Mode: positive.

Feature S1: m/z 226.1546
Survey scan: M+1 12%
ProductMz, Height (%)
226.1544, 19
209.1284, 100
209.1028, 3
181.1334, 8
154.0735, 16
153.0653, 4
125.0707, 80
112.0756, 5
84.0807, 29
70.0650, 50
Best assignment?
C11H20N3O2+; most likely C11H19N3O2 as [M+H]+. No structure assigned. Confidence 0.83. Observed at 5.8 min. Collision energy 50.
Assigned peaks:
  226.1544 = C11H20N3O2+ precursor
  209.1284 = C11H17N2O2+
  181.1334 = C10H17N2O+
  154.0735 = C7H10N2O2+•
  125.0707 = C6H9N2O+
  112.0756 = C6H10NO+
  84.0807 = C5H10N+
  70.0650 = C4H8N+
Chance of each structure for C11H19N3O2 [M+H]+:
  NCCCCC1NC(=O)C2CCCN2C1=O (30%)
  not listed (70%)

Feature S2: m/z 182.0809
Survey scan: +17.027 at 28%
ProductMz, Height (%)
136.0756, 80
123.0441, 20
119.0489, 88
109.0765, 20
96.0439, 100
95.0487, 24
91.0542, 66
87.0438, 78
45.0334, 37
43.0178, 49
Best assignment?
C9H12NO3+; most likely C9H11NO3 as [M+H]+. No structure assigned. Class: Carboxylic acids and derivatives. Confidence 0.97. Observed at 5.8 min. Collision energy 50.
Assigned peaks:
  136.0756 = C8H10NO+
  123.0441 = C7H7O2+
  119.0489 = C8H7O+
  96.0439 = C5H6NO+
  95.0487 = C6H7O+
  91.0542 = C7H7+
  87.0438 = C4H7O2+
  45.0334 = C2H5O+
  43.0178 = C2H3O+
Chance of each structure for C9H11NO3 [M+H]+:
  Tyrosine, NC(Cc1ccc(O)cc1)C(=O)O (19%)
  o-Tyrosine, NC(Cc1ccccc1O)C(=O)O (5%)
  not listed (76%)

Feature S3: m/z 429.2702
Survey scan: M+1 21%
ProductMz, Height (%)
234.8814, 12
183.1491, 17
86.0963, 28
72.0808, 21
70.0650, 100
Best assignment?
C20H37N4O6+; most likely C20H36N4O6 as [M+H]+. No structure assigned. Confidence 0.99. Observed at 5.8 min. Collision energy 50.
Assigned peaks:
  183.1491 = C10H19N2O+
  86.0963 = C5H12N+
  72.0808 = C4H10N+
  70.0650 = C4H8N+

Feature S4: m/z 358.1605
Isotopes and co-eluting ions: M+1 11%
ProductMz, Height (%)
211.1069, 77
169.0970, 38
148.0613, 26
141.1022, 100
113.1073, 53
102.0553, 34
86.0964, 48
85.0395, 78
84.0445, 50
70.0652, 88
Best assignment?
C15H24N3O7+; most likely C15H23N3O7 as [M+H]+. No structure assigned. Confidence 0.93. Observed at 5.8 min. Collision energy 50.
Assigned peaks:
  211.1069 = C10H15N2O3+
  169.0970 = C8H13N2O2+
  141.1022 = C7H13N2O+
  113.1073 = C6H13N2+
  102.0553 = C4H8NO2+
  86.0964 = C5H12N+
  85.0395 = C3H5N2O+
  84.0445 = C4H6NO+
  70.0652 = C4H8N+
Chance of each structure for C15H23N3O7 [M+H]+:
  CC(C)CC1NC(=O)C(CC(=O)NC(CCC(=O)O)C(=O)O)NC1=O (in silico) (15%)
  not listed (85%)

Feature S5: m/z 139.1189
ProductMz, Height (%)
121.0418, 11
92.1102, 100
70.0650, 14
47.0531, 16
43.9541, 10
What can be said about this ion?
No confident match or formula. Observed at 5.8 min. Collision energy 50.

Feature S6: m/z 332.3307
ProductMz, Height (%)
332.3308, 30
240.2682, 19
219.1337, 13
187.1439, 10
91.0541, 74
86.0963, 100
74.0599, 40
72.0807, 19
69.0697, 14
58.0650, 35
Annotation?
C23H42N+; most likely C23H42N as [M]+. No structure assigned. Class: Benzene and substituted derivatives. Confidence 0.98. Observed at 5.7 min. Collision energy 50.
Assigned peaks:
  332.3308 = C23H42N+ precursor
  240.2682 = C16H34N+
  91.0541 = C7H7+
  86.0963 = C5H12N+
  72.0807 = C4H10N+
  69.0697 = C5H9+
  58.0650 = C3H8N+
Chance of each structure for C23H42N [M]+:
  benzyl-dodecyl-diethylazanium, CCCCCCCCCCCC[N+](CC)(CC)Cc1ccccc1 (44%)
  Benzyl-dimethyl-tetradecylammonium, CCCCCCCCCCCCCC[N+](C)(C)Cc1ccccc1 (14%)
  not listed (42%)

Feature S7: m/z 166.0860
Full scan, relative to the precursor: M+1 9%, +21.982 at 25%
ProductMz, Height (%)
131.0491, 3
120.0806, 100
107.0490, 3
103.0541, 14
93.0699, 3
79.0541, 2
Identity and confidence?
Level 2: Phenylalanine | C9H11NO2 | [M+H]+ | c1ccc(CC(N)C(=O)O)cc1. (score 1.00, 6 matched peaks). Observed at 5.8 min. Collision energy 50.
Assigned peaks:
  131.0491 = C9H7O+
  120.0806 = C8H10N+
  107.0490 = C7H7O+
  103.0541 = C8H7+
  93.0699 = C7H9+
  79.0541 = C6H7+

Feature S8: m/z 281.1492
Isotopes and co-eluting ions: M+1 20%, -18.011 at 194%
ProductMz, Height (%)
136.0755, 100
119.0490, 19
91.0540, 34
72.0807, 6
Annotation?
C14H20N2O4, seen as [M+H]+. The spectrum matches Tyrosyl-Valine, CC(C)C(NC(=O)C(N)Cc1ccc(O)cc1)C(=O)O (MSI level 2). Observed at 5.7 min. Collision energy 50.
Assigned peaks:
  136.0755 = C8H10NO+ tyrosine immonium
  119.0490 = C8H7O+
  91.0540 = C7H7+ benzyl/tropylium
  72.0807 = C4H10N+ valine immonium

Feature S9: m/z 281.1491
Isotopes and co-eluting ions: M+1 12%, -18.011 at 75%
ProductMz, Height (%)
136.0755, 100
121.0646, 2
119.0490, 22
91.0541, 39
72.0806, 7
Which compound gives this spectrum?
[M+H]+, C14H20N2O4, CC(C)C(NC(=O)C(N)Cc1ccc(O)cc1)C(=O)O, Tyrosyl-Valine [level 2]. Observed at 5.8 min. Collision energy 50.
Assigned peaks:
  136.0755 = C8H10NO+ tyrosine immonium
  121.0646 = C8H9O+
  119.0490 = C8H7O+
  91.0541 = C7H7+ benzyl/tropylium
  72.0806 = C4H10N+ valine immonium

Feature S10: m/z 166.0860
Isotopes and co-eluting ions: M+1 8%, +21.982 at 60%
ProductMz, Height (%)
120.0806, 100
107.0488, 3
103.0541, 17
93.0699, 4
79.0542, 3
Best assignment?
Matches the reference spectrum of Phenylalanine. Formula C9H11NO2, ion [M+H]+, structure c1ccccc1CC(N)C(=O)O. Observed at 5.8 min. Collision energy 50.
Assigned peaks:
  120.0806 = C8H10N+
  107.0488 = C7H7O+
  103.0541 = C8H7+
  93.0699 = C7H9+
  79.0542 = C6H7+

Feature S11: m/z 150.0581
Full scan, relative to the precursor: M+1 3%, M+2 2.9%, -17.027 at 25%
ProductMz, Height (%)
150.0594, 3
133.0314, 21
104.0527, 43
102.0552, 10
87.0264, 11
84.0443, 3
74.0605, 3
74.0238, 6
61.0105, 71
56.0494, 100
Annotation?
Neutral formula C5H11NO2S ([M+H]+); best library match Methionine, SMILES CSCCC(N)C(=O)O. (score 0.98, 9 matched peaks). Observed at 5.8 min. Collision energy 50.
Assigned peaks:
  150.0594 = C5H12NO2S+ precursor
  133.0314 = C5H9O2S+
  104.0527 = C4H10NS+
  102.0552 = C4H8NO2+
  87.0264 = C4H7S+
  84.0443 = C4H6NO+
  74.0605 = C3H8NO+
  74.0238 = C2H4NO2+
  61.0105 = C2H5S+
  56.0494 = C3H6N+

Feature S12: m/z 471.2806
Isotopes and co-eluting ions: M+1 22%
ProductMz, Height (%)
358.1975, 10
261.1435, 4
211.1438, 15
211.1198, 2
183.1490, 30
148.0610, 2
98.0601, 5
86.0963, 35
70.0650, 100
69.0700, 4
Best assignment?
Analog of diprotin A (CCC(C)C(N)C(=O)N1CCCC1C(=O)NC(C(=O)O)C(C)CC); mass difference +129.0426, +C5H7NO3. That gives C22H38N4O7 ([M+H]+). The formula is firmer than the structure. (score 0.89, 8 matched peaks). Observed at 5.8 min. Collision energy 50.
Assigned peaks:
  358.1975 = C16H28N3O6+
  261.1435 = C11H21N2O5+
  211.1438 = C11H19N2O2+
  183.1490 = C10H19N2O+
  98.0601 = C5H8NO+
  86.0963 = C5H12N+
  70.0650 = C4H8N+
  69.0700 = C5H9+

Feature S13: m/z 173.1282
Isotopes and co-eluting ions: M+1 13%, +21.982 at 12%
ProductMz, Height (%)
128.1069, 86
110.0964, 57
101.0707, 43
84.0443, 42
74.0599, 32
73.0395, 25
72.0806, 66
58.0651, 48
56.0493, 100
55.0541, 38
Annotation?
Ion formula C8H17N2O2+; adduct and structure open. Confidence 0.99. Observed at 5.8 min. Collision energy 50.
Assigned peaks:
  128.1069 = C7H14NO+
  110.0964 = C7H12N+
  101.0707 = C4H9N2O+
  84.0443 = C4H6NO+
  74.0599 = C3H8NO+
  73.0395 = C2H5N2O+
  72.0806 = C4H10N+
  58.0651 = C3H8N+
  56.0493 = C3H6N+
  55.0541 = C4H7+

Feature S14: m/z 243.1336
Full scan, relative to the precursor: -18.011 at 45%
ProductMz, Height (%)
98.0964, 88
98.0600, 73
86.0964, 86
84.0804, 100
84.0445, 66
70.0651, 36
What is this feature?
Ion formula C11H19N2O4+; adduct and structure open. Confidence 0.99. Observed at 5.8 min. Collision energy 50.
Assigned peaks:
  98.0964 = C6H12N+
  98.0600 = C5H8NO+
  86.0964 = C5H12N+
  84.0804 = C5H10N+
  84.0445 = C4H6NO+
  70.0651 = C4H8N+

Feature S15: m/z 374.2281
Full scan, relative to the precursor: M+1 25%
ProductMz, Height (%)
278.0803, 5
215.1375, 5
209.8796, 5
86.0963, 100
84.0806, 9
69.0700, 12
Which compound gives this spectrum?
C17H32N3O6+; most likely C17H31N3O6 as [M+H]+. No structure assigned. Confidence 0.99. Observed at 5.8 min. Collision energy 50.
Assigned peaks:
  86.0963 = C5H12N+
  84.0806 = C5H10N+
  69.0700 = C5H9+

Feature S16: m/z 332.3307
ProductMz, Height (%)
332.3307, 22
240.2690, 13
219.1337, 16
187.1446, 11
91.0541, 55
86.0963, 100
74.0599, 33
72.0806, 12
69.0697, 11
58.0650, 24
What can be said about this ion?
C23H42N+; most likely C23H42N as [M]+. No structure assigned. Confidence 0.98. Observed at 5.8 min. Collision energy 50.
Assigned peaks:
  332.3307 = C23H42N+ precursor
  240.2690 = C16H34N+
  91.0541 = C7H7+
  86.0963 = C5H12N+
  72.0806 = C4H10N+
  69.0697 = C5H9+
  58.0650 = C3H8N+
Chance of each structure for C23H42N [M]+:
  benzyl-dodecyl-diethylazanium, CCCCCCCCCCCC[N+](CC)(CC)Cc1ccccc1 (44%)
  Benzyl-dimethyl-tetradecylammonium, CCCCCCCCCCCCCC[N+](C)(C)Cc1ccccc1 (14%)
  not listed (42%)

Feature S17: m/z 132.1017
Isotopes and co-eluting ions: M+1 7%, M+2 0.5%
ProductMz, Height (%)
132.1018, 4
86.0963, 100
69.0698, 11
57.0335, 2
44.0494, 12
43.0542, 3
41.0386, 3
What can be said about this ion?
C6H13NO2, [M+H]+: Leucine or an isomer (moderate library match). CC(C)CC(N)C(=O)O Ambiguous: Norleucine (CCCCC(N)C(=O)O) fits too. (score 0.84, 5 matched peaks). Observed at 5.8 min. Collision energy 50.
Assigned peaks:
  132.1018 = C6H14NO2+ precursor
  86.0963 = C5H12N+
  69.0698 = C5H9+
  44.0494 = C2H6N+
  43.0542 = C3H7+
  41.0386 = C3H5+

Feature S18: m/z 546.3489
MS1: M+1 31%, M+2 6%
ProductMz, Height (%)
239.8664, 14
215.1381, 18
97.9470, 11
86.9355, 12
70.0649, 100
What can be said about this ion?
Unassigned. Observed at 5.8 min. Collision energy 50.

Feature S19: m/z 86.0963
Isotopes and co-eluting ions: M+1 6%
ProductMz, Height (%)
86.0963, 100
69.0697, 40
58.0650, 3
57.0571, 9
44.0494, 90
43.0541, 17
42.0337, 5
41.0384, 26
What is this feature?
Ion formula C5H12N+; adduct and structure open. Confidence 1.00. Observed at 5.8 min. Collision energy 50.
Assigned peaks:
  86.0963 = C5H12N+ precursor
  69.0697 = C5H9+
  44.0494 = C2H6N+
  43.0541 = C3H7+
  42.0337 = C2H4N+
  41.0384 = C3H5+

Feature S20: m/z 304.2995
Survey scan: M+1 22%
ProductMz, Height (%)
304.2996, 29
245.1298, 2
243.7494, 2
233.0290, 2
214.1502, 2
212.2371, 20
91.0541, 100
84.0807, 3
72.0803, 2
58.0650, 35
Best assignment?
Ion formula C21H38N+; adduct and structure open. Confidence 1.00. Observed at 5.8 min. Collision energy 50.
Assigned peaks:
  304.2996 = C21H38N+ precursor
  212.2371 = C14H30N+
  91.0541 = C7H7+
  58.0650 = C3H8N+

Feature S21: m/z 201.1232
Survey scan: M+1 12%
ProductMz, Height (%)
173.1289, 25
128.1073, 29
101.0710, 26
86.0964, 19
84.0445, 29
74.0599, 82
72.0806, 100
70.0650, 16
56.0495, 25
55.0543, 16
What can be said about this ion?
Ion formula C9H17N2O3+; adduct and structure open. Confidence 1.00. Observed at 5.7 min. Collision energy 50.
Assigned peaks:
  173.1289 = C8H17N2O2+
  128.1073 = C7H14NO+
  101.0710 = C4H9N2O+
  86.0964 = C5H12N+
  84.0445 = C4H6NO+
  74.0599 = C3H8NO+
  72.0806 = C4H10N+
  70.0650 = C4H8N+
  56.0495 = C3H6N+
  55.0543 = C4H7+

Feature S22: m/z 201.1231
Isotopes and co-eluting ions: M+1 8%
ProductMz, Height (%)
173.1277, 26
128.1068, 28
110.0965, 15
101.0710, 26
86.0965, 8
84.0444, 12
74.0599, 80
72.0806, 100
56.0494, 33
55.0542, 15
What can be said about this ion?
Ion formula C9H17N2O3+; adduct and structure open. Confidence 1.00. Observed at 5.8 min. Collision energy 50.
Assigned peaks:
  173.1277 = C8H17N2O2+
  128.1068 = C7H14NO+
  110.0965 = C7H12N+
  101.0710 = C4H9N2O+
  86.0965 = C5H12N+
  84.0444 = C4H6NO+
  74.0599 = C3H8NO+
  72.0806 = C4H10N+
  56.0494 = C3H6N+
  55.0542 = C4H7+
Chance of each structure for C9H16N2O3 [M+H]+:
  3-[(1R)-1-hydroxyethyl]-6-propan-2-ylpiperazine-2,5-dione, CC(C)C1NC(=O)C(C(C)O)NC1=O (15%)
  not listed (85%)

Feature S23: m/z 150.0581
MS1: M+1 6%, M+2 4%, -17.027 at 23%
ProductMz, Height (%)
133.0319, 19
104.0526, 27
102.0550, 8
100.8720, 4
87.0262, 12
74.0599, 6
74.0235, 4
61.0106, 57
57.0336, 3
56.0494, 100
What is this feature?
[M+H]+, C5H11NO2S, CSCCC(N)C(=O)O, Methionine [level 2]. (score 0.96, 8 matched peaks). Observed at 5.7 min. Collision energy 50.
Assigned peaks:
  133.0319 = C5H9O2S+
  104.0526 = C4H10NS+
  102.0550 = C4H8NO2+
  87.0262 = C4H7S+
  74.0599 = C3H8NO+
  74.0235 = C2H4NO2+
  61.0106 = C2H5S+
  57.0336 = C3H5O+
  56.0494 = C3H6N+

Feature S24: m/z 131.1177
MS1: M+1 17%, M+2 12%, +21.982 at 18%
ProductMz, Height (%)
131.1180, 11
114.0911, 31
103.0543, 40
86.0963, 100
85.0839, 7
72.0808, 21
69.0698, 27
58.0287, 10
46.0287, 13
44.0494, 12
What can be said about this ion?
C6H15N2O+; most likely C6H14N2O as [M+H]+. No structure assigned. Confidence 0.96. Observed at 5.8 min. Collision energy 50.
Assigned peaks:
  131.1180 = C6H15N2O+ precursor
  114.0911 = C6H12NO+
  86.0963 = C5H12N+
  72.0808 = C4H10N+
  69.0698 = C5H9+
  58.0287 = C2H4NO+
  46.0287 = CH4NO+
  44.0494 = C2H6N+
Chance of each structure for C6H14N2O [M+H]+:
  N-(5-aminopentyl)formamide, NCCCCCNC=O (45%)
  not listed (55%)

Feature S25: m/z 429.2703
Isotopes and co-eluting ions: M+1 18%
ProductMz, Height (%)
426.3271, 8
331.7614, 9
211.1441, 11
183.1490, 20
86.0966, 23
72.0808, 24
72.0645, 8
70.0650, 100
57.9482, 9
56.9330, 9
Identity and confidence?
C20H37N4O6+; most likely C20H36N4O6 as [M+H]+. No structure assigned. Confidence 0.96. Observed at 5.8 min. Collision energy 50.
Assigned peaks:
  211.1441 = C11H19N2O2+
  183.1490 = C10H19N2O+
  86.0966 = C5H12N+
  72.0808 = C4H10N+
  70.0650 = C4H8N+
Chance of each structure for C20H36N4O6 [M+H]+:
  CCC(C)C(NC(=O)C1CCCN1C(=O)C(N)C(C)C)C(=O)NC(C(=O)O)C(C)O (in silico) (8%)
  CC(C)CC(NC(=O)C1CCCN1C(=O)C(N)C(C)C)C(=O)NC(C(=O)O)C(C)O (in silico) (4%)
  not listed (88%)

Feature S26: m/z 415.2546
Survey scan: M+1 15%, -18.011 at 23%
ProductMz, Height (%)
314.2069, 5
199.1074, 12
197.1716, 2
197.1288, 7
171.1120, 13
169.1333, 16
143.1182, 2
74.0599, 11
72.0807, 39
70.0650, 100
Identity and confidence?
C19H35N4O6+; most likely C19H34N4O6 as [M+H]+. No structure assigned. Confidence 1.00. Observed at 5.7 min. Collision energy 50.
Assigned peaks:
  314.2069 = C15H28N3O4+
  199.1074 = C9H15N2O3+
  197.1288 = C10H17N2O2+
  171.1120 = C8H15N2O2+
  169.1333 = C9H17N2O+
  74.0599 = C3H8NO+
  72.0807 = C4H10N+
  70.0650 = C4H8N+
Chance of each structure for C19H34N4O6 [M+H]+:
  CC(C)C(NC(=O)C(NC(=O)C1CCCN1C(=O)C(N)C(C)O)C(C)C)C(=O)O (in silico) (21%)
  not listed (79%)

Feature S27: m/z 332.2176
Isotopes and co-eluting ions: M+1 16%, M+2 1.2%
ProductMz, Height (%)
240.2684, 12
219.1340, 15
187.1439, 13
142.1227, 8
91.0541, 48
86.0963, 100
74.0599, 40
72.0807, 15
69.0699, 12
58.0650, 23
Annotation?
C15H30N3O5+; most likely C15H29N3O5 as [M+H]+. No structure assigned. Confidence 0.99. Observed at 5.8 min. Collision energy 50.
Assigned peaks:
  219.1340 = C9H19N2O4+
  187.1439 = C9H19N2O2+
  142.1227 = C8H16NO+
  91.0541 = C7H7+
  86.0963 = C5H12N+
  74.0599 = C3H8NO+
  72.0807 = C4H10N+
  69.0699 = C5H9+
  58.0650 = C3H8N+
Chance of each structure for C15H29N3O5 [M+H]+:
  Ile-Thr-Val, CCC(C)C(N)C(=O)NC(C(=O)NC(C(=O)O)C(C)C)C(C)O (50%)
  Leu-Thr-Val, CC(C)CC(N)C(=O)NC(C(=O)NC(C(=O)O)C(C)C)C(C)O (8%)
  not listed (42%)

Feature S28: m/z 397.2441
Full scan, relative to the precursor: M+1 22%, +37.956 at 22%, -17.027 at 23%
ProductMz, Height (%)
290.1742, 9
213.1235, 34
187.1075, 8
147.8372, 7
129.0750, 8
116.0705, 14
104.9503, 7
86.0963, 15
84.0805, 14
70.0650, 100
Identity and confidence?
C19H33N4O5+; most likely C19H32N4O5 as [M+H]+. No structure assigned. Confidence 0.98. Observed at 5.8 min. Collision energy 50.
Assigned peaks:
  290.1742 = C17H24NO3+
  213.1235 = C10H17N2O3+
  187.1075 = C8H15N2O3+
  116.0705 = C5H10NO2+
  86.0963 = C5H12N+
  84.0805 = C5H10N+
  70.0650 = C4H8N+
Chance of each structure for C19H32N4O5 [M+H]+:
  CC(C)CC(N)C(=O)NC(C)C(=O)N1CCCC1C(=O)N1CCCC1C(=O)O (in silico) (5%)
  CC(C)CC(NC(=O)C(C)N)C(=O)N1CCCC1C(=O)N1CCCC1C(=O)O (in silico) (4%)
  CCC(C)C(NC(=O)C(C)N)C(=O)N1CCCC1C(=O)N1CCCC1C(=O)O (in silico) (4%)
  CCC(C)C(N)C(=O)NC(C)C(=O)N1CCCC1C(=O)N1CCCC1C(=O)O (in silico) (3%)
  not listed (84%)

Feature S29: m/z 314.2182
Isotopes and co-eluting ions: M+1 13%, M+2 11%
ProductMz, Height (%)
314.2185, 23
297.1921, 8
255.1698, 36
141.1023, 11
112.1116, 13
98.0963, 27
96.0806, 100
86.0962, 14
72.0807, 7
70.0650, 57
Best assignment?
Best ion formula, uncertain: C14H28N5O3+. Confidence 0.87. Observed at 5.7 min. Collision energy 50.
Assigned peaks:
  314.2185 = C14H28N5O3+ precursor
  297.1921 = C14H25N4O3+
  255.1698 = C13H23N2O3+
  141.1023 = C7H13N2O+
  112.1116 = C7H14N+
  98.0963 = C6H12N+
  96.0806 = C6H10N+
  86.0962 = C5H12N+
  72.0807 = C4H10N+
  70.0650 = C4H8N+

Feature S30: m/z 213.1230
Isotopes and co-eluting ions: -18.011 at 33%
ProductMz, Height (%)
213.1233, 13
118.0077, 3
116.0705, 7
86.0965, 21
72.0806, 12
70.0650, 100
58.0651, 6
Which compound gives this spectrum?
Ion formula C10H17N2O3+; adduct and structure open. Confidence 1.00. Observed at 5.8 min. Collision energy 50.
Assigned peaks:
  213.1233 = C10H17N2O3+ precursor
  116.0705 = C5H10NO2+
  86.0965 = C5H12N+
  72.0806 = C4H10N+
  70.0650 = C4H8N+
  58.0651 = C3H8N+

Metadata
Organism or sample type: Escherichia coli
Instrument: Thermo Orbitrap Exploris 240
Material: culture supernatant
Treatment: untreated growth control
Time: 4 h
Strain: clinical isolate
Title: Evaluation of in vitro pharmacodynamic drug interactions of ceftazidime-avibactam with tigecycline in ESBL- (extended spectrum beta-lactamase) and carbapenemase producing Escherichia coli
